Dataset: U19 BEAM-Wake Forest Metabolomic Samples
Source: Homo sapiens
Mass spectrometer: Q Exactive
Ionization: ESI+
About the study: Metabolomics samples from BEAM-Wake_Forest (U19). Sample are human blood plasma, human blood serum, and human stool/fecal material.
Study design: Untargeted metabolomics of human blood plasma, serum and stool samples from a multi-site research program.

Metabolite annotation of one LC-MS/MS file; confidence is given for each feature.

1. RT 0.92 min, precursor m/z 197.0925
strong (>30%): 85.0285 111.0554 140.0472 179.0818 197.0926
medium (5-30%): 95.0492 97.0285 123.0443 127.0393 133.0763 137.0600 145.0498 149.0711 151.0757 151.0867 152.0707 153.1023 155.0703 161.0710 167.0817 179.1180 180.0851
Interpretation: Best formula C9H12N2O3 as [M+H]+; not identified further.
Peak assignments: 85.0285: C4H5O2+; 95.0492: C6H7O+; 97.0285: C5H5O2+; 111.0554: C5H7N2O+ loss of C4H6O2; 123.0443: C7H7O2+ loss of C2H6N2O; 127.0393: C6H7O3+ loss of C3H6N2; 133.0763: C8H9N2+ loss of CH2O2 + H2O; 137.0600: C8H9O2+ loss of CH4N2O; 140.0472: C7H8O3+•; 149.0711: C8H9N2O+ loss of CH4O2; 151.0867: C8H11N2O+ loss of CH2O2; 152.0707: C8H10NO2+ loss of CH3NO; 153.1023: C8H13N2O+ loss of CO2; 155.0703: C8H11O3+ loss of CH2N2; 161.0710: C9H9N2O+ loss of 2 H2O; 167.0817: C8H11N2O2+ loss of CH2O; 179.0818: C9H11N2O2+ loss of H2O; 197.0926: C9H13N2O3+ (precursor)

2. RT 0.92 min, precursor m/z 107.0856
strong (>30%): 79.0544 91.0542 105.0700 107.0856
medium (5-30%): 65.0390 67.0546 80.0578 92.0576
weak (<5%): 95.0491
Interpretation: Ion formula C8H11+; adduct and structure open. Possibly formed in the source.
Peak assignments: 65.0390: C5H5+ loss of C3H6; 67.0546: C5H7+ loss of C3H4; 79.0544: C6H7+ loss of C2H4; 91.0542: C7H7+ loss of CH4; 107.0856: C8H11+ (precursor)

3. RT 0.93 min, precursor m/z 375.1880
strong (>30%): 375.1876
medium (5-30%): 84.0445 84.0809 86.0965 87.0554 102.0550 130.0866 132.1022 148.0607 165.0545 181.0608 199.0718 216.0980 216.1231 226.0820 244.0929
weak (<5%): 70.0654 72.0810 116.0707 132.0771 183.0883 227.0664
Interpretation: Likely formula C15H26N4O7 ([M+H]+, ion C15H27N4O7+).
Peak assignments: 70.0654: C4H8N+; 72.0810: C4H10N+; 84.0445: C4H6NO+; 84.0809: C5H10N+; 86.0965: C5H12N+; 87.0554: C3H7N2O+; 102.0550: C4H8NO2+; 116.0707: C5H10NO2+; 130.0866: C6H12NO2+; 132.0771: C4H10N3O2+; 132.1022: C6H14NO2+; 148.0607: C5H10NO4+; 165.0545: C9H9O3+; 181.0608: C8H9N2O3+; 183.0883: C7H11N4O2+; 199.0718: C8H11N2O4+; 216.0980: C8H14N3O4+; 216.1231: C10H18NO4+; 226.0820: C9H12N3O4+; 227.0664: C9H11N2O5+; 244.0929: C9H14N3O5+; 375.1876: C15H27N4O7+ (precursor)
Ranked candidates for C15H26N4O7 [M+H]+: Asn-Glu-Ile, CCC(C)C(NC(=O)C(CCC(=O)O)NC(=O)C(N)CC(N)=O)C(=O)O 9%; Asn-Glu-Leu, CC(C)CC(NC(=O)C(CCC(=O)O)NC(=O)C(N)CC(N)=O)C(=O)O 6%; other 85%

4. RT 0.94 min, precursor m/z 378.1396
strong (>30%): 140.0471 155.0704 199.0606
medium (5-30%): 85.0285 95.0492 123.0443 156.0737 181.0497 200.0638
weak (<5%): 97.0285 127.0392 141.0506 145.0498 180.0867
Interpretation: [M+NH4]+ of C15H20O10: Glucosyringic acid, COc1cc(C(=O)O)cc(OC)c1OC1OC(CO)C(O)C(O)C1O, or an isomer much like it.
Peak assignments: 85.0285: C4H5O2+; 95.0492: C6H7O+; 123.0443: C7H7O2+; 140.0471: C7H8O3+•; 155.0704: C8H11O3+; 180.0867: C6H14NO5+; 181.0497: C9H9O4+; 199.0606: C9H11O5+
Ranked candidates for C15H20O10 [M+NH4]+: Glucosyringic acid, COc1cc(C(=O)O)cc(OC)c1OC1OC(CO)C(O)C(O)C1O 40%; Benzoic acid + 1O, 2MeO, O-Hex, COc1cc(C(=O)OC2OC(CO)C(O)C(O)C2O)cc(OC)c1O 12%; other 48%

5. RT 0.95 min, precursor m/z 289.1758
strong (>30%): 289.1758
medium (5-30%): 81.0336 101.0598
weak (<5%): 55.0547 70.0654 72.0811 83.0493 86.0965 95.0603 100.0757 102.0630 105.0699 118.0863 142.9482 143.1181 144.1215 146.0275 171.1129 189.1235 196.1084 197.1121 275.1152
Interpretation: Ion formula C13H25N2O5+; adduct and structure open. Class: Carboxylic acids and derivatives.
Peak assignments: 55.0547: C4H7+; 70.0654: C4H8N+; 72.0811: C4H10N+; 81.0336: C5H5O+; 83.0493: C5H7O+; 86.0965: C5H12N+; 95.0603: C5H7N2+; 100.0757: C5H10NO+; 101.0598: C5H9O2+; 105.0699: C8H9+; 118.0863: C5H12NO2+; 143.1181: C7H15N2O+; 171.1129: C8H15N2O2+; 189.1235: C8H17N2O3+; 289.1758: C13H25N2O5+ (precursor)
